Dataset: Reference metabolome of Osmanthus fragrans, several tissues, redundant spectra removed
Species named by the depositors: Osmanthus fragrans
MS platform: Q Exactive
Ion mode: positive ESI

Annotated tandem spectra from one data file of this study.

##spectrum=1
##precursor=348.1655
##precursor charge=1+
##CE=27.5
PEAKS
picco 69.0344: 4, picco 81.0344: 3 <C5H5O+>, picco 85.0291: 17 <C4H5O2+>, picco 91.0549: 11 <C7H7+>, picco 95.0498: 2, picco 97.0290: 5, picco 119.0496: 11 <C8H7O+>, picco 127.0388: 3
picco 145.0498: 5 <C6H9O4+>, picco 151.0756: 100 <C9H11O2+>, picco 169.0862: 10 <C9H13O3+>
Interpretation: C15H22O8, [M+NH4]+: Homovanillyl alcohol 4-O-glucoside or an isomer (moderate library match). C(O)Cc1ccc(OC2OC(CO)C(O)C(O)C2O)c(OC)c1

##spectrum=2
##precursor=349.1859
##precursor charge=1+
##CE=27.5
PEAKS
picco 55.0551: 14 <C4H7+>, picco 67.0551: 20 <C5H7+>, picco 69.0707: 8 <C5H9+>, picco 71.0500: 7 <C4H7O+>, picco 79.0549: 10 <C6H7+>, picco 81.0706: 22 <C6H9+>, picco 83.0499: 8 <C5H7O+>, picco 83.0862: 7 <C6H11+>
picco 91.0548: 23 <C7H7+>, picco 93.0705: 15 <C7H9+>, picco 100.1126: 36, picco 105.0704: 32 <C8H9+>, picco 107.0860: 34 <C8H11+>, picco 109.1016: 51 <C8H13+>, picco 110.0716: 9, picco 121.0651: 10 <C8H9O+>
picco 123.1176: 9 <C9H15+>, picco 133.1014: 100 <C10H13+>, picco 151.1119: 100 <C10H15O+>, picco 169.1226: 14 <C10H17O2+>, picco 182.1542: 9, picco 187.1327: 19 <C10H19O3+>, picco 209.1651: 6, picco 210.1494: 13
picco 227.1755: 11, picco 276.7280: 20, picco 340.2603: 9, picco 343.3073: 12
Interpretation: The ion is C16H29O8+. (p = 0.98)

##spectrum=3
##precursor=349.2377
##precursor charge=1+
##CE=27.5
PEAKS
picco 55.0188: 19 <C3H3O+>, picco 55.0552: 51 <C4H7+>, picco 57.0344: 15 <C3H5O+>, picco 67.0551: 59 <C5H7+>, picco 69.0707: 19 <C5H9+>, picco 79.0550: 100 <C6H7+>, picco 81.0706: 45 <C6H9+>, picco 83.0499: 24 <C5H7O+>
picco 91.0549: 43 <C7H7+>, picco 93.0705: 60 <C7H9+>, picco 95.0862: 26 <C7H11+>, picco 97.0654: 20 <C6H9O+>, picco 97.1017: 16 <C7H13+>, picco 105.0704: 43 <C8H9+>, picco 107.0496: 23 <C7H7O+>, picco 107.0860: 59 <C8H11+>
picco 109.1016: 26 <C8H13+>, picco 117.0702: 16 <C9H9+>, picco 119.0859: 32 <C9H11+>, picco 121.1015: 23 <C9H13+>, picco 125.0964: 17 <C8H13O+>, picco 131.0857: 17 <C10H11+>, picco 133.1014: 28 <C10H13+>, picco 145.1014: 17 <C11H13+>
picco 147.1170: 21 <C11H15+>, picco 149.0964: 49 <C10H13O+>, picco 275.2008: 72 <C18H27O2+ (C3H6O2 lost)>, picco 349.2372: 68 <precursor>
Interpretation: The ion is C21H33O4+. (p = 1.00).
Possible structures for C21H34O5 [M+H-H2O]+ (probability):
- CCC=CCC1C(=O)C=CC1CCCCCCCC(=O)OCC(O)CO, p=0.38
- other, p=0.62

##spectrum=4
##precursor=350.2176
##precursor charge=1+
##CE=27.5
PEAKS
picco 53.0395: 4 <C4H5+>, picco 55.0552: 6 <C4H7+>, picco 67.0550: 6 <C5H7+>, picco 70.0777: 16, picco 79.0550: 7 <C6H7+>, picco 81.0704: 10 <C6H9+>, picco 83.0498: 7 <C5H7O+>, picco 85.0290: 13 <C4H5O2+>
picco 91.0547: 12 <C7H7+>, picco 93.0705: 58 <C7H9+>, picco 95.0860: 12 <C7H11+>, picco 105.0702: 8 <C8H9+>, picco 107.0861: 92 <C8H11+>, picco 109.1012: 5 <C8H13+>, picco 116.8787: 5, picco 127.0384: 5 <C6H7O3+>
picco 135.1171: 100 <C10H15+>, picco 153.1279: 25 <C10H17O+>, picco 293.2914: 4, picco 324.0919: 4
Interpretation: Ion C16H32NO7+, likely [M+NH4]+ of C16H28O7; structure open. (p = 0.98).
Possible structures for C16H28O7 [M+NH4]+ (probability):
- CC(C)C1(OC2OC(CO)C(O)C(O)C2O)CC=C(CO)CC1, p=0.05
- CC(C)=CCC(O)C(C)=CCOC1OC(CO)C(O)C(O)C1O, p=0.05
- other, p=0.90

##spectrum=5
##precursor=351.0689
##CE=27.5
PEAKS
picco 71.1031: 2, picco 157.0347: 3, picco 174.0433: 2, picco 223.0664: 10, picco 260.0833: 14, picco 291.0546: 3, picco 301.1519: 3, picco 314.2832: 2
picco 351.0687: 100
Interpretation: Unassigned.

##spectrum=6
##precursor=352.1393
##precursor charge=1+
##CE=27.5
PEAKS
picco 84.0816: 3, picco 85.0291: 2, picco 86.0970: 2, picco 91.0549: 13 <C7H7+>, picco 109.1017: 10 <C8H13+>, picco 119.0496: 25 <C8H7O+>, picco 121.0651: 3, picco 127.1122: 4 <C8H15O+>
picco 130.0654: 9 <C9H8N+>, picco 142.0866: 4 <C7H12NO2+>, picco 144.0809: 4 <C10H10N+>, picco 146.0815: 6 <C6H12NO3+>, picco 147.0442: 100 <C9H7O2+>, picco 155.1070: 2, picco 172.0756: 2, picco 173.1177: 3
picco 188.0919: 8 <C8H14NO4+>, picco 190.0865: 4 <C11H12NO2+>
Interpretation: The ion is C17H22NO7+. (p = 1.00)

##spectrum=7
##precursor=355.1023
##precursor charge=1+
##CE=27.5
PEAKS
picco 89.0391: 7 <C7H5+>, picco 107.0495: 2 <C7H7O+>, picco 117.0338: 10 <C8H5O+>, picco 135.0441: 17 <C8H7O2+>, picco 145.0285: 13 <C9H5O2+>, picco 163.0390: 100 <C9H7O3+>, picco 193.0498: 4
Interpretation: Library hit: Chlorogenic Acid; C16H18O9; [M+H]+; OC1(C(=O)O)CC(O)C(O)C(OC(=O)C=Cc2ccc(O)c(O)c2)C1. The spectrum does not separate it from Cryptochlorogenic acid (O=C(C=Cc1ccc(O)c(O)c1)OC1C(O)CC(O)(C(=O)O)CC1O).

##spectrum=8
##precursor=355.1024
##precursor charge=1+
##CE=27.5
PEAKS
picco 89.0393: 6 <C7H5+>, picco 107.0497: 2 <C7H7O+>, picco 117.0338: 9 <C8H5O+>, picco 135.0443: 16 <C8H7O2+>, picco 145.0285: 13 <C9H5O2+>, picco 163.0391: 100 <C9H7O3+>
Interpretation: Putatively Chlorogenic Acid (C16H18O9, [M+H]+): O=C(C=Cc1ccc(O)c(O)c1)OC1CC(O)(C(=O)O)CC(O)C1O Ambiguous: Cryptochlorogenic acid (O=C(C=Cc1ccc(O)c(O)c1)OC1C(O)CC(O)(C(=O)O)CC1O) fits too.
